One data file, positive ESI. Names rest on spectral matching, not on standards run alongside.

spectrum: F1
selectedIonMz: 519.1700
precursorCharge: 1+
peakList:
  - [145.0285, 13.8, "C9H5O2+"]
  - [177.0533, 100.0, "C10H9O3+"]
  - [178.0564, 9.8]
  - [219.0642, 10.1, "C12H11O4+"]
  - [220.0655, 2.4]
  - [251.0905, 58.2, "C13H15O5+"]
  - [252.0938, 9.4]
Interpretation: The ion is C22H31O14+. It comes off at 3.2 min.

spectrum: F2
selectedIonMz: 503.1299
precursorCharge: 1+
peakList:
  - [177.0528, 3.4]
  - [191.1000, 2.7]
  - [221.0654, 2.6]
  - [223.0846, 7.7, "C14H11N2O+"]
  - [239.0814, 3.1]
  - [249.0695, 2.9]
  - [249.1070, 2.9]
  - [251.0845, 9.2]
  - [252.0590, 3.2]
  - [253.0947, 6.9, "C15H13N2O2+"]
  - [267.0756, 6.8, "C15H11N2O3+"]
  - [269.0890, 7.4, "C15H13N2O3+"]
  - [277.0622, 10.7]
  - [278.0626, 3.9]
  - [295.0722, 34.7, "C21H11O2+"]
  - [296.0746, 5.8]
  - [309.0784, 2.9]
  - [313.0813, 10.2]
  - [341.0773, 100.0]
  - [342.0796, 22.8]
  - [343.0856, 3.9]
  - [383.0844, 2.6]
Interpretation: Likely formula C23H22N2O11 ([M+H]+, ion C23H23N2O11+). It comes off at 3.3 min.
Structure candidates for C23H22N2O11 [M+H]+, most likely first: O=C(O)c1cc(C=Cn2ccc3cc(OC4OC(CO)C(O)C(O)C4O)c(O)cc32)cc(C(=O)O)n1 (44%); not listed (56%)

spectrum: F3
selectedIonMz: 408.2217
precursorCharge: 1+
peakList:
  - [107.0833, 8.4]
  - [121.0628, 6.1, "C8H9O+"]
  - [131.0844, 51.0, "C10H11+"]
  - [145.1008, 19.2, "C11H13+"]
  - [149.0963, 32.0, "C10H13O+"]
  - [153.0547, 5.7, "C8H9O3+"]
  - [158.9951, 6.5]
  - [163.1119, 11.5, "C11H15O+"]
  - [191.1050, 44.1, "C12H15O2+"]
  - [192.1118, 6.2]
  - [201.0362, 19.0, "C8H9O6+"]
  - [203.0520, 61.1, "C8H11O6+"]
  - [209.1169, 100.0, "C12H17O3+ (loss of C6H17NO6)"]
  - [210.1205, 10.4]
  - [211.1289, 5.1]
  - [214.0663, 7.9]
  - [231.0980, 21.4]
  - [233.1151, 6.1]
  - [265.0734, 8.1]
  - [283.0854, 19.3]
  - [307.0852, 10.4]
  - [325.0957, 8.9]
Interpretation: Likely formula C18H30O9 ([M+NH4]+, ion C18H34NO9+). Another ion of the same compound would help confirm this. It comes off at 3.4 min.

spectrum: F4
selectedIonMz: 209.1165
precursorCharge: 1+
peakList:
  - [79.0539, 24.5, "C6H7+ (loss of C6H10O3)"]
  - [91.0539, 38.3, "C7H7+ (loss of C5H10O3)"]
  - [93.0688, 24.5, "C7H9+ (loss of C5H8O3)"]
  - [95.0476, 12.2, "C6H7O+ (loss of C6H10O2)"]
  - [103.0536, 5.5, "C8H7+ (loss of C4H10O3)"]
  - [105.0444, 14.6]
  - [105.0690, 33.9, "C8H9+ (loss of C4H8O3)"]
  - [107.0485, 17.9, "C7H7O+ (loss of C5H10O2)"]
  - [107.0847, 58.1, "C8H11+ (loss of C4H6O3)"]
  - [115.0538, 8.8, "C9H7+ (loss of C3H10O3)"]
  - [116.0608, 12.7]
  - [117.0692, 16.4, "C9H9+ (loss of C3H8O3)"]
  - [119.0845, 8.3, "C9H11+ (loss of C3H6O3)"]
  - [121.0635, 23.0, "C8H9O+ (loss of C4H8O2)"]
  - [121.1008, 19.3, "C9H13+ (loss of C3H4O3)"]
  - [129.0682, 16.1, "C10H9+ (loss of C2H8O3)"]
  - [130.0765, 14.4]
  - [131.0844, 100.0, "C10H11+ (loss of C2H6O3)"]
  - [132.0874, 8.4]
  - [145.1004, 34.7, "C11H13+ (loss of CH2O2 + H2O)"]
  - [149.0948, 52.9, "C10H13O+ (loss of C2H4O2)"]
  - [163.1108, 7.3, "C11H15O+ (loss of CH2O2)"]
Interpretation: The ion is C12H17O3+. Possibly an in-source product of F3. It comes off at 3.4 min.

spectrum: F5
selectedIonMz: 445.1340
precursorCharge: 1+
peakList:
  - [141.0175, 3.8]
  - [145.0273, 29.3, "C9H5O2+"]
  - [146.0310, 3.2]
  - [149.0593, 3.2]
  - [177.0538, 100.0, "C10H9O3+"]
  - [178.0563, 10.6]
Interpretation: Likely formula C19H24O12 ([M+H]+, ion C19H25O12+). Class: Organooxygen compounds. It comes off at 3.4 min.

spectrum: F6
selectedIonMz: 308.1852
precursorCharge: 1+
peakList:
  - [103.0529, 5.1, "C8H7+"]
  - [117.0737, 3.9]
  - [123.0445, 8.4, "C7H7O2+ (loss of C10H19NO2)"]
  - [131.0477, 19.0, "C9H7O+ (loss of C8H19NO3)"]
  - [137.0582, 21.1, "C8H9O2+ (loss of C9H17NO2)"]
  - [145.0632, 17.5, "C10H9O+ (loss of C7H17NO3)"]
  - [147.0440, 8.5, "C9H7O2+ (loss of C8H19NO2)"]
  - [148.0445, 5.6]
  - [149.0583, 100.0, "C9H9O2+ (loss of C8H17NO2)"]
  - [150.0651, 3.4]
  - [159.0779, 5.2, "C11H11O+ (loss of C6H15NO3)"]
  - [163.0746, 27.4, "C10H11O2+ (loss of C7H15NO2)"]
  - [164.0328, 18.1, "C8H6NO3+ (loss of C9H20O)"]
  - [165.0550, 5.3]
  - [166.0836, 3.4]
  - [175.0743, 7.4, "C11H11O2+ (loss of C6H15NO2)"]
  - [177.0889, 3.7]
  - [255.1367, 3.8]
  - [273.1481, 13.9, "C17H21O3+ (loss of H2O + NH3)"]
  - [290.1778, 4.9]
  - [291.1613, 11.8]
  - [308.1844, 18.4, "C17H26NO4+ precursor"]
Interpretation: The ion is C17H26NO4+. It comes off at 3.5 min.

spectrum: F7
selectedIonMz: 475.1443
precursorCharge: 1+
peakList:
  - [119.0478, 6.1, "C8H7O+"]
  - [147.0417, 10.9, "C9H7O2+"]
  - [175.0378, 39.2, "C10H7O3+"]
  - [176.0409, 3.6]
  - [179.0679, 3.9]
  - [199.1808, 4.6]
  - [207.0645, 100.0, "C11H11O4+"]
  - [208.0685, 12.1]
  - [313.0792, 2.4]
  - [317.0620, 2.9]
Interpretation: The ion is C20H27O13+. Class: Organooxygen compounds. It comes off at 3.5 min.

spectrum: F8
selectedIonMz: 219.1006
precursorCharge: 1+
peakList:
  - [115.0529, 19.9, "C9H7+ (loss of C4H8O3)"]
  - [128.0606, 18.9]
  - [129.0687, 51.6, "C10H9+ (loss of C3H6O3)"]
  - [130.0738, 8.7]
  - [131.0494, 21.0, "C9H7O+ (loss of C4H8O2)"]
  - [131.0836, 33.3, "C10H11+ (loss of C3H4O3)"]
  - [141.0674, 39.6]
  - [144.0562, 12.3]
  - [145.0650, 24.5, "C10H9O+ (loss of C3H6O2)"]
  - [146.0705, 13.5]
  - [157.0637, 23.7, "C11H9O+ (loss of C2H6O2)"]
  - [158.0712, 39.1]
  - [159.0447, 10.5]
  - [159.0793, 17.0, "C11H11O+ (loss of C2H4O2)"]
  - [169.0662, 9.4]
  - [170.0700, 11.0]
  - [173.0597, 14.3, "C11H9O2+ (loss of C2H6O)"]
  - [174.0658, 100.0]
  - [175.0737, 12.9, "C11H11O2+ (loss of C2H4O)"]
  - [186.0673, 21.8]
  - [189.0898, 31.7, "C12H13O2+ (loss of CH2O)"]
  - [201.0901, 12.8, "C13H13O2+ (loss of H2O)"]
Interpretation: The ion is C13H15O3+. It comes off at 3.7 min.

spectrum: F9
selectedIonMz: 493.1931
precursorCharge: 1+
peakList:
  - [107.0479, 6.6, "C7H7O+"]
  - [109.0996, 9.6, "C8H13+"]
  - [119.0856, 4.5, "C9H11+"]
  - [133.1019, 7.6]
  - [137.0947, 50.0, "C9H13O+"]
  - [141.0151, 4.6]
  - [143.0854, 10.5, "C11H11+"]
  - [147.0791, 16.4, "C10H11O+"]
  - [161.0948, 97.1, "C11H13O+"]
  - [162.0990, 11.1]
  - [165.0904, 100.0, "C10H13O2+"]
  - [166.0930, 14.1]
  - [179.1063, 15.2, "C11H15O2+"]
  - [189.0894, 38.2, "C12H13O2+"]
  - [190.0923, 5.9]
  - [197.1123, 5.3]
  - [201.0886, 6.4, "C13H13O2+"]
  - [207.1002, 39.2, "C12H15O3+"]
  - [208.1030, 4.8]
  - [219.1012, 97.4, "C13H15O3+"]
  - [220.1035, 14.5]
  - [225.1130, 4.9]
Interpretation: The ion is C21H33O13+. It comes off at 3.7 min.

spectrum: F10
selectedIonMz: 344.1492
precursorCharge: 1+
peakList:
  - [91.0542, 4.6]
  - [117.0340, 11.7, "C8H5O+"]
  - [119.0473, 4.2, "C8H7O+"]
  - [137.0588, 10.1]
  - [145.0276, 77.4, "C9H5O2+ (loss of C10H17NO3)"]
  - [146.0276, 5.9]
  - [146.0558, 3.3]
  - [149.0595, 9.6, "C9H9O2+ (loss of C10H13NO3)"]
  - [151.0753, 19.9, "C9H11O2+ (loss of C10H11NO3)"]
  - [177.0039, 4.8]
  - [177.0531, 100.0, "C10H9O3+ (loss of C9H13NO2)"]
  - [178.0557, 4.5]
  - [269.0697, 3.2]
  - [270.0773, 3.7]
  - [314.0623, 10.4]
  - [315.0647, 7.4]
  - [342.1583, 7.5]
Interpretation: Tentative: n-feruloyl-3-methoxytyramine (C19H21NO5, [M+H]+), COc1cc(C=CC(O)=NCCc2ccc(O)c(OC)c2)ccc1O, or a close isomer. Belongs to Phenylpropanoids and polyketides / Cinnamic acids and derivatives. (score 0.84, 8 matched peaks). It comes off at 3.7 min.

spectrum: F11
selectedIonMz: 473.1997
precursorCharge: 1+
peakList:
  - [129.1000, 5.1]
  - [137.0560, 5.6, "C6H10NaO2+"]
  - [164.0657, 5.3]
  - [203.0494, 13.7]
  - [229.1498, 4.1]
  - [249.1445, 14.2]
  - [293.1344, 7.2, "C14H22NaO5+ (loss of C6H12O6)"]
  - [311.1452, 40.3, "C14H24NaO6+ (loss of C6H10O5)"]
  - [312.1468, 11.3]
  - [400.1331, 5.3]
  - [411.2023, 6.8]
  - [412.2105, 4.2]
  - [473.1998, 100.0, "C20H34NaO11+ precursor"]
Interpretation: Likely formula C20H34O11 ([M+Na]+, ion C20H34NaO11+). It comes off at 3.8 min.
Structure candidates for C20H34O11 [M+Na]+, most likely first: CC(CC=CCC(C)C(CC(=O)O)OC1OC(CO)C(O)C(O)C1O)C(O)CC(=O)O (10%); not listed (90%)

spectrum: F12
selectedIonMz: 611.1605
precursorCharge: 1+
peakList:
  - [181.0464, 7.2]
  - [207.0633, 2.6]
  - [315.0853, 11.4, "C17H15O6+"]
  - [316.0891, 2.3]
  - [317.0649, 100.0, "C16H13O7+"]
  - [318.0692, 19.6]
  - [319.0714, 5.0]
  - [609.1985, 2.2]
Interpretation: The ion is C27H31O16+. Class: Flavonoids. It comes off at 3.9 min.

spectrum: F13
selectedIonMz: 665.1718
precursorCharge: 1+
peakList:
  - [271.0561, 6.1, "C15H11O5+"]
  - [283.0577, 10.3, "C16H11O5+"]
  - [295.0598, 16.3, "C17H11O5+"]
  - [296.0598, 5.3]
  - [313.0702, 92.2, "C17H13O6+"]
  - [314.0717, 12.7]
  - [337.0703, 16.3, "C19H13O6+"]
  - [379.0797, 8.8, "C21H15O7+"]
  - [397.0923, 5.2]
  - [439.1056, 9.5, "C16H23O14+"]
  - [457.1128, 11.8]
  - [475.1251, 11.2]
  - [483.0983, 6.9, "C17H23O16+ (loss of C13H10O)"]
  - [501.1030, 21.5]
  - [502.1035, 7.2]
  - [519.1126, 100.0, "C24H23O13+ (loss of C6H10O4)"]
  - [520.1177, 29.4]
  - [521.1198, 7.0]
  - [621.1088, 8.6, "C27H25O17+ (loss of C3H8)"]
  - [622.0287, 85.8]
  - [623.0281, 10.8]
  - [665.1711, 20.7, "C30H33O17+ precursor"]
Interpretation: Likely formula C30H32O17 ([M+H]+, ion C30H33O17+). It comes off at 3.9 min.
Structure candidates for C30H32O17 [M+H]+, most likely first: CC1OC(OC2C(c3c(O)cc(O)c4c(=O)cc(-c5ccc(O)cc5)oc34)OC(COC(=O)CC(=O)O)C(O)C2O)C(O)C(O)C1O (in silico) (19%); not listed (81%)

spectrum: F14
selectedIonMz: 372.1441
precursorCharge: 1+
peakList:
  - [106.0405, 2.9]
  - [117.0312, 12.3]
  - [137.0566, 3.9]
  - [145.0269, 73.2, "C9H5O2+"]
  - [146.0296, 9.4]
  - [149.0572, 23.6]
  - [167.0679, 4.2, "C9H11O3+"]
  - [177.0532, 100.0, "C10H9O3+ (loss of C10H13NO3)"]
  - [178.0555, 8.6]
  - [181.0518, 3.4]
  - [311.0917, 4.0, "C18H15O5+ (loss of C2H7NO)"]
  - [343.0929, 3.0]
Interpretation: The ion is C20H22NO6+. Class: Cinnamic acids and derivatives. It comes off at 4.0 min.

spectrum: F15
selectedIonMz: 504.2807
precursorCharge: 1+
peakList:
  - [86.0957, 32.1, "C5H12N+"]
  - [131.0841, 7.7, "C10H11+"]
  - [132.1002, 98.8, "C6H14NO2+"]
  - [133.0636, 8.2, "C9H9O+"]
  - [133.1011, 29.7]
  - [147.0800, 20.0, "C10H11O+"]
  - [147.1161, 43.5, "C11H15+"]
  - [149.1309, 8.9, "C11H17+"]
  - [151.1099, 9.9, "C10H15O+"]
  - [165.1265, 8.8, "C11H17O+"]
  - [175.1107, 55.2, "C12H15O+"]
  - [176.1151, 10.1]
  - [192.1373, 8.2, "C12H18NO+"]
  - [193.1218, 72.0, "C12H17O2+"]
  - [254.1740, 21.5, "C14H24NO3+"]
  - [260.2000, 16.2, "C17H26NO+"]
  - [278.2108, 34.3, "C17H28NO2+"]
  - [294.2072, 10.5]
  - [306.2060, 23.1, "C18H28NO3+ (loss of C6H14O7)"]
  - [307.2091, 9.0]
  - [324.2159, 100.0, "C18H30NO4+ (loss of C6H12O6)"]
  - [325.2199, 22.6]
Interpretation: Likely formula C24H41NO10 ([M+H]+, ion C24H42NO10+). It comes off at 4.0 min.
Structure candidates for C24H41NO10 [M+H]+, most likely first: CCC(C)C(NC(=O)CC1CCC(O)C1CC=CCCOC1OC(CO)C(O)C(O)C1O)C(=O)O (23%); not listed (77%)

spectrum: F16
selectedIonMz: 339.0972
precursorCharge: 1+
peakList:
  - [148.0388, 29.2, "C8H6NO2+ (loss of C10H9NO3)"]
  - [199.0846, 22.0, "C12H11N2O+ (loss of C6H4O4)"]
  - [209.0698, 47.5, "C13H9N2O+ (loss of C5H6O4)"]
  - [210.0561, 25.7]
  - [213.0649, 17.0, "C12H9N2O2+ (loss of C6H6O3)"]
  - [221.0688, 18.1, "C14H9N2O+ (loss of C4H6O4)"]
  - [227.0799, 38.4, "C13H11N2O2+ (loss of C5H4O3)"]
  - [233.0302, 18.0]
  - [237.0652, 72.9, "C14H9N2O2+ (loss of C4H6O3)"]
  - [238.0652, 41.7]
  - [241.0603, 22.7, "C13H9N2O3+ (loss of C5H6O2)"]
  - [254.0677, 32.5]
  - [255.0751, 58.2, "C14H11N2O3+ (loss of C4H4O2)"]
  - [265.0605, 59.6, "C15H9N2O3+ (loss of C3H6O2)"]
  - [268.0504, 25.7]
  - [269.0540, 27.4, "C14H9N2O4+ (loss of C4H6O)"]
  - [282.0626, 23.5]
  - [283.0684, 31.5, "C15H11N2O4+ (loss of C3H4O)"]
  - [293.0555, 100.0, "C16H9N2O4+ (loss of C2H6O)"]
  - [297.0857, 45.1, "C16H13N2O4+ (loss of C2H2O)"]
  - [311.1006, 30.6, "C17H15N2O4+ (loss of CO)"]
  - [313.0821, 25.5, "C16H13N2O5+ (loss of C2H2)"]
Interpretation: The ion is C18H15N2O5+. It comes off at 4.0 min.

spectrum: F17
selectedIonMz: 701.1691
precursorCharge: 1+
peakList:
  - [177.0521, 3.9]
  - [185.0391, 3.6]
  - [337.0703, 2.2]
  - [377.0658, 3.1]
  - [479.0925, 7.4]
  - [538.9927, 2.3]
  - [539.1156, 100.0]
  - [540.1215, 25.5]
  - [541.1251, 8.4]
  - [605.1315, 2.1]
  - [641.1523, 2.4]
  - [683.1524, 4.4, "C31H32NaO16+ (loss of H2O)"]
  - [701.1689, 49.2, "C31H34NaO17+ precursor"]
Interpretation: Likely formula C31H34O17 ([M+Na]+, ion C31H34NaO17+). Class: Flavonoids. It comes off at 4.1 min.

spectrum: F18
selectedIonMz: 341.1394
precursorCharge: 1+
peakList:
  - [133.0635, 12.8, "C9H9O+"]
  - [137.0585, 100.0, "C8H9O2+"]
  - [145.0283, 8.6, "C9H5O2+ (loss of C11H16O3)"]
  - [161.0550, 9.7]
  - [175.0741, 30.6, "C11H11O2+ (loss of C9H10O3)"]
  - [177.0519, 15.1, "C10H9O3+ (loss of C10H12O2)"]
  - [191.0848, 17.7, "C15H11+ (loss of C5H10O5)"]
  - [199.0715, 12.4]
  - [203.0851, 13.3, "C16H11+ (loss of C4H10O5)"]
  - [219.0784, 27.1, "C16H11O+ (loss of C4H10O4)"]
  - [231.0799, 17.7, "C17H11O+ (loss of C3H10O4)"]
  - [247.0751, 9.9, "C17H11O2+ (loss of C3H10O3)"]
  - [251.1061, 37.0, "C17H15O2+ (loss of C3H6O3)"]
  - [259.0773, 16.5]
  - [260.0805, 10.3]
  - [263.1049, 10.1, "C18H15O2+ (loss of C2H6O3)"]
  - [279.1057, 14.3]
  - [291.1010, 12.7, "C19H15O3+ (loss of CH6O2)"]
  - [292.1073, 11.3]
  - [295.0683, 9.4]
  - [296.1039, 8.3]
  - [311.1255, 8.6, "C19H19O4+ (loss of CH2O)"]
Interpretation: The ion is C20H21O5+. It comes off at 4.4 min.
Structure candidates for C20H22O6 [M+H-H2O]+, most likely first: Dehydrodiconiferyl alcohol, COc1cc(C2Oc3c(OC)cc(C=CCO)cc3C2CO)ccc1O (9%); COc1cc(C2Oc3cc(C=CCO)cc(OC)c3C2CO)ccc1O (3%); not listed (88%)

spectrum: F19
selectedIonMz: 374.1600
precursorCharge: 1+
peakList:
  - [117.0311, 6.6]
  - [145.0271, 61.1, "C9H5O2+"]
  - [146.0303, 7.8]
  - [149.0596, 13.4, "C9H9O2+"]
  - [150.0617, 2.1]
  - [177.0538, 100.0, "C10H9O3+ (loss of C10H15NO3)"]
  - [178.0568, 9.2]
  - [181.0812, 5.3]
Interpretation: The ion is C20H24NO6+. Class: Cinnamic acids and derivatives. It comes off at 4.5 min.

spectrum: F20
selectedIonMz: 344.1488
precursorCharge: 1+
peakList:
  - [89.0376, 2.4]
  - [91.0539, 3.9]
  - [117.0330, 11.6, "C8H5O+"]
  - [119.0481, 5.5, "C8H7O+"]
  - [145.0273, 86.5, "C9H5O2+ (loss of C10H17NO3)"]
  - [146.0296, 6.6]
  - [149.0587, 14.7, "C9H9O2+ (loss of C10H13NO3)"]
  - [150.0630, 2.3]
  - [151.0742, 19.6, "C9H11O2+ (loss of C10H11NO3)"]
  - [152.0788, 2.3]
  - [177.0538, 100.0, "C10H9O3+ (loss of C9H13NO2)"]
  - [178.0571, 10.6]
Interpretation: Putatively n-feruloyl-3-methoxytyramine (C19H21NO5, [M+H]+): COc1cc(C=CC(O)=NCCc2ccc(O)c(OC)c2)ccc1O. Compound class: Phenylpropanoids and polyketides > Cinnamic acids and derivatives. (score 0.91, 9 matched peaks). It comes off at 4.5 min.

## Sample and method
Source given for the study: food metagenome
Mass spectrometer: maXis
Preparation in this study: Standard ethanol extraction; C18 reversed-phase UHPLC; Bruker maXis Impact QTOF, positive polarity LC-MS/MS.
Method: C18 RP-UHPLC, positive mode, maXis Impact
Extract: ethanol
Material: red chard, stem
Title: GFOP - Food - Plate20 fruit/veg
